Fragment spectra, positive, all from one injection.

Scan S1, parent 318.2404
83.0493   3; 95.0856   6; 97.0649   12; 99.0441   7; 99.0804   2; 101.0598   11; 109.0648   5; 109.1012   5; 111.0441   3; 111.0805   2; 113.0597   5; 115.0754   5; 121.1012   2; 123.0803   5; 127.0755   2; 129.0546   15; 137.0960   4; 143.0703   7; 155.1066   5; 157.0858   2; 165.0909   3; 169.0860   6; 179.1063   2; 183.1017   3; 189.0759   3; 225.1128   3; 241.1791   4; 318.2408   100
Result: Composition C18H33NNaO2+; not identified further. Another ion of the same compound would help confirm this. Confidence 0.96. Observed at 10.5 min.
Peaks: 83.0493 = C5H7O+; 95.0856 = C7H11+; 97.0649 = C6H9O+; 99.0441 = C5H7O2+; 99.0804 = C6H11O+; 101.0598 = C5H9O2+; 109.0648 = C7H9O+; 109.1012 = C8H13+; 111.0441 = C6H7O2+; 111.0805 = C7H11O+; 113.0597 = C6H9O2+; 115.0754 = C6H11O2+; 121.1012 = C9H13+ (C9H20NNaO2 lost); 127.0755 = C7H11O2+ (C11H22NNa lost); 137.0960 = C9H13O+ (C9H20NNaO lost); 155.1066 = C9H15O2+ (C9H18NNa lost); 165.0909 = C10H13O2+ (C8H20NNa lost); 179.1063 = C11H15O2+ (C7H18NNa lost); 318.2408 = C18H33NNaO2+ precursor

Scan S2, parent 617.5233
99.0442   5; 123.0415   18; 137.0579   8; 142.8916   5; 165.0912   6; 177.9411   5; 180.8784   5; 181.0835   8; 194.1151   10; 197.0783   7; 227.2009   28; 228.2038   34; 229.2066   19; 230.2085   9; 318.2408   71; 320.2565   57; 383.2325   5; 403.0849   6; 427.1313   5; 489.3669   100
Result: Composition C36H70N2NaO4+; not identified further. Another ion of the same compound would help confirm this. Confidence 0.94. Observed at 10.6 min.
Peaks: 99.0442 = C5H7O2+; 123.0415 = C5H8NaO2+; 137.0579 = C6H10NaO2+; 165.0912 = C10H13O2+; 181.0835 = C8H14NaO3+; 194.1151 = C9H17NNaO2+; 197.0783 = C8H14NaO4+; 227.2009 = C14H27O2+; 318.2408 = C18H33NNaO2+; 320.2565 = C18H35NNaO2+; 489.3669 = C27H50N2NaO4+ (C9H20 lost)

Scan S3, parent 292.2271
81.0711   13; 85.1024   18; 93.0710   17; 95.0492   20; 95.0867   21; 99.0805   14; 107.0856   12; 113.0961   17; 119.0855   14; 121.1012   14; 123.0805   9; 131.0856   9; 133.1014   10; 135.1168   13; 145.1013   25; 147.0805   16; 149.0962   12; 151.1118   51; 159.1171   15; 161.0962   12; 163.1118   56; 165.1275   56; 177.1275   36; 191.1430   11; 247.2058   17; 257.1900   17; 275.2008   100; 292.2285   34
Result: Best ion formula, uncertain: C18H30NO2+. Confidence 0.79. Observed at 10.6 min.
Peaks: 95.0492 = C6H7O+ (C12H23NO lost); 99.0805 = C6H11O+ (C12H19NO lost); 107.0856 = C8H11+ (C10H19NO2 lost); 113.0961 = C7H13O+ (C11H17NO lost); 119.0855 = C9H11+ (C9H19NO2 lost); 121.1012 = C9H13+ (C9H17NO2 lost); 131.0856 = C10H11+ (C8H19NO2 lost); 133.1014 = C10H13+ (C8H17NO2 lost); 135.1168 = C10H15+ (C8H15NO2 lost); 145.1013 = C11H13+ (C7H17NO2 lost); 147.0805 = C10H11O+ (C8H19NO lost); 149.0962 = C10H13O+ (C8H17NO lost); 151.1118 = C10H15O+ (C8H15NO lost); 159.1171 = C12H15+ (C6H15NO2 lost); 161.0962 = C11H13O+ (C7H17NO lost); 163.1118 = C11H15O+ (C7H15NO lost); 165.1275 = C11H17O+ (C7H13NO lost); 177.1275 = C12H17O+ (C6H13NO lost); 191.1430 = C13H19O+ (C5H11NO lost); 247.2058 = C17H27O+ (CH3NO lost); 257.1900 = C18H25O+ (H2O + NH3 lost); 275.2008 = C18H27O2+ (NH3 lost); 292.2285 = C18H30NO2+ precursor

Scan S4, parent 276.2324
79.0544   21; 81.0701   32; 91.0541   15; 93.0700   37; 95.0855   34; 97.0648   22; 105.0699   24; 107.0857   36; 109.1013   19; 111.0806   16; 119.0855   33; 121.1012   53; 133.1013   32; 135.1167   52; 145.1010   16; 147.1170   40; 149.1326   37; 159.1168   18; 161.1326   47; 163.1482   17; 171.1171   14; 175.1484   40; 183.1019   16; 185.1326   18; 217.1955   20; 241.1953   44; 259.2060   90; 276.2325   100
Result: Composition C18H30NO+; not identified further. Confidence 0.98. Observed at 10.6 min.
Peaks: 79.0544 = C6H7+ (C12H23NO lost); 81.0701 = C6H9+ (C12H21NO lost); 91.0541 = C7H7+ (C11H23NO lost); 93.0700 = C7H9+ (C11H21NO lost); 95.0855 = C7H11+ (C11H19NO lost); 97.0648 = C6H9O+ (C12H21N lost); 105.0699 = C8H9+ (C10H21NO lost); 107.0857 = C8H11+ (C10H19NO lost); 109.1013 = C8H13+ (C10H17NO lost); 111.0806 = C7H11O+ (C11H19N lost); 119.0855 = C9H11+ (C9H19NO lost); 121.1012 = C9H13+ (C9H17NO lost); 133.1013 = C10H13+ (C8H17NO lost); 135.1167 = C10H15+ (C8H15NO lost); 145.1010 = C11H13+ (C7H17NO lost); 147.1170 = C11H15+ (C7H15NO lost); 149.1326 = C11H17+ (C7H13NO lost); 159.1168 = C12H15+ (C6H15NO lost); 161.1326 = C12H17+ (C6H13NO lost); 163.1482 = C12H19+ (C6H11NO lost); 175.1484 = C13H19+ (C5H11NO lost); 217.1955 = C16H25+ (C2H5NO lost); 241.1953 = C18H25+ (H2O + NH3 lost); 259.2060 = C18H27O+ (NH3 lost); 276.2325 = C18H30NO+ precursor

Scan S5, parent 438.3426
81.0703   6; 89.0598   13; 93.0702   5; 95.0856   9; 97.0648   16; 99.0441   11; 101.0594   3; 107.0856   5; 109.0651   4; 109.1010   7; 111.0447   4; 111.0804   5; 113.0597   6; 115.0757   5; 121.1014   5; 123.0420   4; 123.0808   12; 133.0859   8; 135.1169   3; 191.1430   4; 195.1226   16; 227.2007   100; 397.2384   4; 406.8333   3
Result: Likely formula C22H44O7 ([M+NH4]+, ion C22H48NO7+). Confidence 0.96. Observed at 10.7 min.
Peaks: 81.0703 = C6H9+; 89.0598 = C4H9O2+; 93.0702 = C7H9+; 95.0856 = C7H11+; 97.0648 = C6H9O+; 99.0441 = C5H7O2+; 107.0856 = C8H11+; 109.1010 = C8H13+; 111.0447 = C6H7O2+; 111.0804 = C7H11O+; 113.0597 = C6H9O2+; 115.0757 = C6H11O2+; 121.1014 = C9H13+; 133.0859 = C6H13O3+; 191.1430 = C13H19O+; 195.1226 = C8H19O5+; 227.2007 = C14H27O2+
Possible structures for C22H44O7 [M+NH4]+ (probability): CCCCCCCCCCCC(=O)OCCOCCOCCOCCOCCO: 0.44; none of these: 0.56

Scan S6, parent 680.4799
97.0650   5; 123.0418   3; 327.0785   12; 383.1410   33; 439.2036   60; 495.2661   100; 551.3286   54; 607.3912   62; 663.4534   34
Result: Tris(2,4-di-tert-butylphenyl)phosphate, CC(C)(C)c1ccc(OP(=O)(Oc2ccc(C(C)(C)C)cc2C(C)(C)C)Oc2ccc(C(C)(C)C)cc2C(C)(C)C)c(C(C)(C)C)c1 or a close isomer (C42H63O4P, [M+NH4]+). Class: Organic phosphoric acids and derivatives. Confidence 0.91. Observed at 10.9 min.
Peaks: 97.0650 = C6H9O+; 327.0785 = C18H16O4P+; 383.1410 = C22H24O4P+; 439.2036 = C26H32O4P+; 495.2661 = C30H40O4P+ (C12H27N lost); 551.3286 = C34H48O4P+ (C8H19N lost); 607.3912 = C38H56O4P+ (C4H11N lost); 663.4534 = C42H64O4P+ (NH3 lost)
Possible structures for C42H63O4P [M+NH4]+ (probability): Tris(2,4-di-tert-butylphenyl)phosphate, CC(C)(C)c1ccc(OP(=O)(Oc2ccc(C(C)(C)C)cc2C(C)(C)C)Oc2ccc(C(C)(C)C)cc2C(C)(C)C)c(C(C)(C)C)c1: 0.42; none of these: 0.58

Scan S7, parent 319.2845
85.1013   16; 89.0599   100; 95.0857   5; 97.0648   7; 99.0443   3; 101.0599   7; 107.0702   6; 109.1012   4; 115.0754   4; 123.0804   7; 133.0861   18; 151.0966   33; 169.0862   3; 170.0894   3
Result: Level 3: C18H38O4 | [M+H]+ | Triethylene Glycol Monododecyl Ether or isomer | CCCCCCCCCCCCOCCOCCOCCO Chain isomers are possible. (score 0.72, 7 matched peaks). Observed at 10.9 min.
Peaks: 85.1013 = C6H13+; 107.0702 = C4H11O3+; 151.0966 = C6H15O4+ (C12H24 lost)

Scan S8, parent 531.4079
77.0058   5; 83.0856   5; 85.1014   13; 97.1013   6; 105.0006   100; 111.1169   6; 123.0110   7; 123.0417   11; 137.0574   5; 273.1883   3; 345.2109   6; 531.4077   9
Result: Likely formula C30H58O5S ([M+H]+, ion C30H59O5S+). Class: Carboxylic acids and derivatives. Confidence 0.95. Observed at 11.2 min.
Peaks: 77.0058 = C2H5OS+; 83.0856 = C6H11+; 85.1014 = C6H13+; 97.1013 = C7H13+; 105.0006 = C3H5O2S+; 111.1169 = C8H15+; 123.0110 = C3H7O3S+; 531.4077 = C30H59O5S+ precursor
Possible structures for C30H58O5S [M+H]+ (probability): Didodecyl 3,3'-sulphinylbispropionate, CCCCCCCCCCCCOC(=O)CC[S+]([O-])CCC(=O)OCCCCCCCCCCCC: 0.44; CCCCCCCCCCCCOC(=O)CCSCCC(=O)OCCCCCCC(O)CCCCC: 0.04; CCCCCCCCCCCCOC(=O)CCSCC(O)C(=O)OCCCCCCCCCCCC: 0.03; CCCCCCCCCCCCOC(=O)CCSCCC(=O)OCCCCCCCCCCCCO (in silico): 0.03; none of these: 0.46

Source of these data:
Source given for the study: environmental samples
MS platform: Q Exactive
Material: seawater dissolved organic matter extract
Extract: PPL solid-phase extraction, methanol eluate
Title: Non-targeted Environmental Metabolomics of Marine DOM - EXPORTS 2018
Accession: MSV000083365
